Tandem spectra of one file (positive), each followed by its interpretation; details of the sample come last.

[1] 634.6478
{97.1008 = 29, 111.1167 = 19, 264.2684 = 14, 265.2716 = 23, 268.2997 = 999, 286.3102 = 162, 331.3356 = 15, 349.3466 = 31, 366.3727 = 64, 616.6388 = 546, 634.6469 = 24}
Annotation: Level 3: related to Cer 42:1;O2, with -O (-15.9949 Da). Formula C42H83NO2, [M+H]+. Likely change: one oxygen fewer (a deoxy form). The link is tentative. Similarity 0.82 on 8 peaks. Observed at 65.6 min.
Peaks: 97.1008: C7H13+ | 111.1167: C8H15+ | 268.2997: C18H38N+ | 286.3102: C18H40NO+ | 331.3356: C24H43+ | 349.3466: C24H45O+ | 366.3727: C24H48NO+ | 616.6388: C42H82NO+ (H2O lost) | 634.6469: C42H84NO2+ (precursor)

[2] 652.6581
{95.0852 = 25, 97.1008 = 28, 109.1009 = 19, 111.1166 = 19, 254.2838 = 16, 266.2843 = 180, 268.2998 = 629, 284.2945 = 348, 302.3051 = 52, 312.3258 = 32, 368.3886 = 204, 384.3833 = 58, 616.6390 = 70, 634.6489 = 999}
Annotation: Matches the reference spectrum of Cer 42:0;O2: C42H85NO3, ion [M+H]+. Sum composition; the individual chains are not resolved. Belongs to ceramide. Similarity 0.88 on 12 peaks. Observed at 66.2 min.
Peaks: 95.0852: C7H11+ | 97.1008: C7H13+ | 109.1009: C8H13+ | 111.1166: C8H15+ | 254.2838: C17H36N+ | 266.2843: C18H36N+ | 268.2998: C18H38N+ | 284.2945: C18H38NO+ | 302.3051: C18H40NO2+ | 312.3258: C20H42NO+ | 368.3886: C24H50NO+ | 616.6390: C42H82NO+ (2 H2O lost) | 634.6489: C42H84NO2+ (H2O lost)

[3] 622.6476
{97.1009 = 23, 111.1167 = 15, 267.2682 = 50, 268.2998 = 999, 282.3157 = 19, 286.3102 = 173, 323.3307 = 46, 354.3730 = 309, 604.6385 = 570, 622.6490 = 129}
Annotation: Ion C41H84NO2+, likely [M+H]+ of C41H83NO2; structure open. Class: Fatty Acyls. (p = 0.99). Observed at 66.4 min.
Peaks: 267.2682: C18H35O+ | 268.2998: C18H38N+ | 286.3102: C18H40NO+ | 323.3307: C22H43O+ | 354.3730: C23H48NO+ | 604.6385: C41H82NO+ (H2O lost) | 622.6490: C41H84NO2+ (precursor)
Possible structures for C41H83NO2 [M+H]+ (probability): 19% CCCCCCCCCCCCCCCCCCCCCCC(=O)NC(C)C(O)CCCCCCCCCCCCCCC (in silico) | 81% none of these

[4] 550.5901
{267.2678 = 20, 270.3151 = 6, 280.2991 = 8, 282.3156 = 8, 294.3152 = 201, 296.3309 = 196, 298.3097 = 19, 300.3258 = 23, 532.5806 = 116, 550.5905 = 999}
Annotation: Ion formula C37H76NO+; adduct and structure open. (p = 0.95). Observed at 67.2 min.
Peaks: 267.2678: C18H35O+ | 294.3152: C20H40N+ | 296.3309: C20H42N+ | 298.3097: C19H40NO+ | 300.3258: C19H42NO+ | 532.5806: C37H74N+ (H2O lost) | 550.5905: C37H76NO+ (precursor)

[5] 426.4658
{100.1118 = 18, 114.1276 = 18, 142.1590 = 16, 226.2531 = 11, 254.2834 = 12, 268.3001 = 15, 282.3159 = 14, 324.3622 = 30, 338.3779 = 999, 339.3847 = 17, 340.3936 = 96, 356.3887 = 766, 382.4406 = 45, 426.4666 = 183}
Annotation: Ion formula C28H60NO+; adduct and structure open. Class: Organonitrogen compounds. (p = 0.98). Observed at 68.3 min.
Peaks: 338.3779: C23H48N+ (C5H12O lost) | 340.3936: C23H50N+ (C5H10O lost) | 356.3887: C23H50NO+ (C5H10 lost) | 382.4406: C26H56N+ (C2H4O lost) | 426.4666: C28H60NO+ (precursor)

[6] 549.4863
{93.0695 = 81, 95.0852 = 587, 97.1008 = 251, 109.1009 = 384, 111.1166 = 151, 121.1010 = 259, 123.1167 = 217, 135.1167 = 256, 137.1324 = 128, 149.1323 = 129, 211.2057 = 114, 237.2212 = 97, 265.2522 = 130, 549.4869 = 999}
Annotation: Ion formula C35H65O4+; adduct and structure open. Class: Glycerolipids. (p = 0.99). Observed at 69.7 min.
Peaks: 93.0695: C7H9+ | 95.0852: C7H11+ | 97.1008: C7H13+ | 109.1009: C8H13+ | 111.1166: C8H15+ | 121.1010: C9H13+ | 123.1167: C9H15+ | 135.1167: C10H15+ | 137.1324: C10H17+ | 149.1323: C11H17+ | 211.2057: C14H27O+ | 237.2212: C16H29O+ | 265.2522: C18H33O+ | 549.4869: C35H65O4+ (precursor)

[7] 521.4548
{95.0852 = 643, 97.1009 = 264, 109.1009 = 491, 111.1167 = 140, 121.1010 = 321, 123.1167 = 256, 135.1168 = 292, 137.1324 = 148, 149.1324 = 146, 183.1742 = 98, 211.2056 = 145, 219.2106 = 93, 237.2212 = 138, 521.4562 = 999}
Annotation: Ion formula C33H61O4+; adduct and structure open. Class: Glycerolipids. (p = 1.00). Observed at 69.7 min.
Peaks: 95.0852: C7H11+ | 97.1009: C7H13+ | 109.1009: C8H13+ | 111.1167: C8H15+ | 121.1010: C9H13+ | 123.1167: C9H15+ | 135.1168: C10H15+ | 137.1324: C10H17+ | 149.1324: C11H17+ | 183.1742: C12H23O+ | 211.2056: C14H27O+ | 219.2106: C16H27+ | 237.2212: C16H29O+ | 521.4562: C33H61O4+ (precursor)

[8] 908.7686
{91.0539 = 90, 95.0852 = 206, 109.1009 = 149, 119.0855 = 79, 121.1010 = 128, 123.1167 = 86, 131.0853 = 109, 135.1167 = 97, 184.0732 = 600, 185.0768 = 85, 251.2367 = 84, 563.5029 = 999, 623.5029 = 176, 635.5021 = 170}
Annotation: triacylglycerol; TG 55:7; C58H98O6; [M+NH4]+. Observed at 69.8 min.
Peaks: 91.0539: C7H7+ | 95.0852: C7H11+ | 109.1009: C8H13+ | 119.0855: C9H11+ | 121.1010: C9H13+ | 123.1167: C9H15+ | 131.0853: C10H11+ | 135.1167: C10H15+ | 251.2367: C17H31O+ | 563.5029: C36H67O4+ | 623.5029: C41H67O4+ | 635.5021: C42H67O4+

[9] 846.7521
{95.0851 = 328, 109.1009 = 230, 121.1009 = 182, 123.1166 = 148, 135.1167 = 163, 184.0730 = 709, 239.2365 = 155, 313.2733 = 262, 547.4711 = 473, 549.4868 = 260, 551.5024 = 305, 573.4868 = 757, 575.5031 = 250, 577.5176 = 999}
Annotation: Level 3: TG 50:3 | C53H96O6 | [M+NH4]+. Sum composition; the individual chains are not resolved. Observed at 70.2 min.
Peaks: 95.0851: C7H11+ | 109.1009: C8H13+ | 121.1009: C9H13+ | 123.1166: C9H15+ | 135.1167: C10H15+ | 239.2365: C16H31O+ | 313.2733: C19H37O3+ | 547.4711: C35H63O4+ | 549.4868: C35H65O4+ | 551.5024: C35H67O4+ | 573.4868: C37H65O4+ | 575.5031: C37H67O4+ | 577.5176: C37H69O4+

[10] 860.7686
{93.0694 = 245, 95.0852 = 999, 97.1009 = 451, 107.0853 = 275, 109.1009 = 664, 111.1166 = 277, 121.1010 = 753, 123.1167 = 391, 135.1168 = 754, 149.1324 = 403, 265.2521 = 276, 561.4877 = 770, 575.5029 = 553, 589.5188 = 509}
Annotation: triacylglycerol; TG 51:3; C54H98O6; [M+NH4]+. Sum composition; the individual chains are not resolved. Observed at 70.2 min.
Peaks: 93.0694: C7H9+ | 95.0852: C7H11+ | 97.1009: C7H13+ | 107.0853: C8H11+ | 109.1009: C8H13+ | 111.1166: C8H15+ | 121.1010: C9H13+ | 123.1167: C9H15+ | 135.1168: C10H15+ | 149.1324: C11H17+ | 265.2521: C18H33O+ | 561.4877: C36H65O4+ | 575.5029: C37H67O4+ | 589.5188: C38H69O4+

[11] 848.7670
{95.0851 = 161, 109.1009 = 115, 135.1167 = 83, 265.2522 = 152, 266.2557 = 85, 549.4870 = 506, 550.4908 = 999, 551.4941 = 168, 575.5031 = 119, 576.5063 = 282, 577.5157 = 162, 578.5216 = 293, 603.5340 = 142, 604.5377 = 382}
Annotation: triacylglycerol; TG 50:2; C53H98O6; [M+NH4]+. Observed at 70.4 min.
Peaks: 95.0851: C7H11+ | 109.1009: C8H13+ | 135.1167: C10H15+ | 265.2522: C18H33O+ | 549.4870: C35H65O4+ | 575.5031: C37H67O4+ | 603.5340: C39H71O4+

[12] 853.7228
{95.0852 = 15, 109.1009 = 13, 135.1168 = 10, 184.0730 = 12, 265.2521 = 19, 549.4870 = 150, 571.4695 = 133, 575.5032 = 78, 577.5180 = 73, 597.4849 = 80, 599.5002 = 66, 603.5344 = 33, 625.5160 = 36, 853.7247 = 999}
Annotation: Ion formula probably C53H98NaO6+. Observed at 70.5 min.
Peaks: 95.0852: C7H11+ | 109.1009: C8H13+ | 135.1168: C10H15+ | 265.2521: C18H33O+ | 575.5032: C37H67O4+ | 597.4849: C37H66NaO4+ | 603.5344: C39H71O4+ | 625.5160: C39H70NaO4+ | 853.7247: C53H98NaO6+ (precursor)

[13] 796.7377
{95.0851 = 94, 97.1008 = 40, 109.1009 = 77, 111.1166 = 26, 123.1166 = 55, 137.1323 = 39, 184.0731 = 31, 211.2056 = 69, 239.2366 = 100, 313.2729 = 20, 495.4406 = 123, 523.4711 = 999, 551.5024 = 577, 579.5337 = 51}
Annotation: [M+NH4]+ of TG 46:0, C49H94O6 (rule-based lipid annotation). Only the total of carbons and double bonds is known. Observed at 70.6 min.
Peaks: 95.0851: C7H11+ | 97.1008: C7H13+ | 109.1009: C8H13+ | 123.1166: C9H15+ | 211.2056: C14H27O+ | 239.2366: C16H31O+ | 495.4406: C31H59O4+ | 523.4711: C33H63O4+ | 551.5024: C35H67O4+ | 579.5337: C37H71O4+

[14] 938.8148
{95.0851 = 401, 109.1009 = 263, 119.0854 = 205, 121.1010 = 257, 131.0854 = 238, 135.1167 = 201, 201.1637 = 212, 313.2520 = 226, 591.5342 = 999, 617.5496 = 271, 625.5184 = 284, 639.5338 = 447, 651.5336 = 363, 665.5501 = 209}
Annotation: Lipid: TG 57:6 (C60H104O6, [M+NH4]+). Only the total of carbons and double bonds is known. Observed at 70.9 min.
Peaks: 95.0851: C7H11+ | 109.1009: C8H13+ | 119.0854: C9H11+ | 121.1010: C9H13+ | 131.0854: C10H11+ | 135.1167: C10H15+ | 201.1637: C15H21+ | 313.2520: C22H33O+ | 591.5342: C38H71O4+ | 617.5496: C40H73O4+ | 625.5184: C41H69O4+ | 639.5338: C42H71O4+ | 651.5336: C43H71O4+ | 665.5501: C44H73O4+

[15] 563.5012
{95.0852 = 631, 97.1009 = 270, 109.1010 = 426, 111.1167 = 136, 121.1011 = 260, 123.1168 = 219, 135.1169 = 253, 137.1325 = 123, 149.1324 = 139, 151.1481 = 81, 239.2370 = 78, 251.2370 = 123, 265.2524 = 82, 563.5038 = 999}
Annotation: Ion formula C36H67O4+; adduct and structure open. Class: Glycerolipids. (p = 0.99). Observed at 70.9 min.
Peaks: 95.0852: C7H11+ | 97.1009: C7H13+ | 109.1010: C8H13+ | 111.1167: C8H15+ | 121.1011: C9H13+ | 123.1168: C9H15+ | 135.1169: C10H15+ | 137.1325: C10H17+ | 149.1324: C11H17+ | 151.1481: C11H19+ | 239.2370: C16H31O+ | 251.2370: C17H31O+ | 265.2524: C18H33O+ | 563.5038: C36H67O4+ (precursor)

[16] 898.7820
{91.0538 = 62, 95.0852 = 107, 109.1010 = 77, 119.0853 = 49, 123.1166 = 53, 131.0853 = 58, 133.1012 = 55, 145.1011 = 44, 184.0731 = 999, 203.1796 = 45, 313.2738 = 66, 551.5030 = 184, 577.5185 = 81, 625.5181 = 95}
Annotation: C57H100O6, seen as [M+NH4]+: TG 54:5. Sum composition; the individual chains are not resolved. (triacylglycerol). Observed at 70.9 min.
Peaks: 91.0538: C7H7+ | 95.0852: C7H11+ | 109.1010: C8H13+ | 119.0853: C9H11+ | 123.1166: C9H15+ | 131.0853: C10H11+ | 133.1012: C10H13+ | 145.1011: C11H13+ | 184.0731: C9H12O4+• | 203.1796: C15H23+ | 313.2738: C19H37O3+ | 551.5030: C35H67O4+ | 577.5185: C37H69O4+ | 625.5181: C41H69O4+

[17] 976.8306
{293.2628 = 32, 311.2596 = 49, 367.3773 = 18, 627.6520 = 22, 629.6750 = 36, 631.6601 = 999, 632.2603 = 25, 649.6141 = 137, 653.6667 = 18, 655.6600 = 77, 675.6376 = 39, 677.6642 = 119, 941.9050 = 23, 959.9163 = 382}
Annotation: Ion formula C63H110NO6+; adduct and structure open. Class: Glycerolipids. (p = 0.91). Observed at 71.0 min.
Peaks: 649.6141: C42H81O4+ | 655.6600: C42H87O4+

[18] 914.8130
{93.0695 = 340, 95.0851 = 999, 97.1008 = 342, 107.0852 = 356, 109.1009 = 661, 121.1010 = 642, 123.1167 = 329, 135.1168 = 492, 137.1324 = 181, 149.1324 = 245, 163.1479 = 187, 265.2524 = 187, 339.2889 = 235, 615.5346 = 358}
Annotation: Ion C58H108NO6+, likely [M+NH4]+ of C58H104O6; structure open. (p = 0.99). Observed at 71.2 min.
Peaks: 93.0695: C7H9+ | 95.0851: C7H11+ | 97.1008: C7H13+ | 107.0852: C8H11+ | 109.1009: C8H13+ | 121.1010: C9H13+ | 123.1167: C9H15+ | 135.1168: C10H15+ | 137.1324: C10H17+ | 149.1324: C11H17+ | 163.1479: C12H19+ | 265.2524: C18H33O+ | 339.2889: C21H39O3+ | 615.5346: C40H71O4+

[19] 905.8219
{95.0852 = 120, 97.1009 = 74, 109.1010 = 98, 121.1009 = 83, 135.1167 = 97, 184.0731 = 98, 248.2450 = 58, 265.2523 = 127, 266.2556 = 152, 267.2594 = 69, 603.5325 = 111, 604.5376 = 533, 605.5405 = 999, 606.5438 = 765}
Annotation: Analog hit: TG 54:2 | [M+NH4]+ | delta +0.9952 | +N -CH. Formula C56H105NO6, [M+NH4]+. Treat the relationship as a lead only. Observed at 71.3 min.
Peaks: 95.0852: C7H11+ | 97.1009: C7H13+ | 109.1010: C8H13+ | 121.1009: C9H13+ | 135.1167: C10H15+ | 265.2523: C18H33O+ | 606.5438: C38H72NO4+

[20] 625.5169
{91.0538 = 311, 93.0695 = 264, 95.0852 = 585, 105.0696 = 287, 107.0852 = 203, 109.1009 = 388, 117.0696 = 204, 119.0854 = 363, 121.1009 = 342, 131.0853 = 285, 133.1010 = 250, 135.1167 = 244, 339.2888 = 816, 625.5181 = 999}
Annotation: Ion formula C41H69O4+; adduct and structure open. Class: Glycerolipids. (p = 0.98). Observed at 71.5 min.
Peaks: 91.0538: C7H7+ | 93.0695: C7H9+ | 95.0852: C7H11+ | 105.0696: C8H9+ | 107.0852: C8H11+ | 109.1009: C8H13+ | 117.0696: C9H9+ | 119.0854: C9H11+ | 121.1009: C9H13+ | 131.0853: C10H11+ | 133.1010: C10H13+ | 135.1167: C10H15+ | 339.2888: C21H39O3+ | 625.5181: C41H69O4+ (precursor)

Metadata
Organism or sample type: Homo sapiens
Instrument: LTQ Orbitrap Velos
Study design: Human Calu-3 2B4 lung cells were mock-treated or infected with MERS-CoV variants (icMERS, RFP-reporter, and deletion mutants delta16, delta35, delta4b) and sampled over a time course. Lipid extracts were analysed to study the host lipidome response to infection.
Sample metadata: time: 7 hours; treatment: MERS-CoV delta4b mutant infection; method: lipidomics, positive mode; material: Calu-3 2B4 cells
Data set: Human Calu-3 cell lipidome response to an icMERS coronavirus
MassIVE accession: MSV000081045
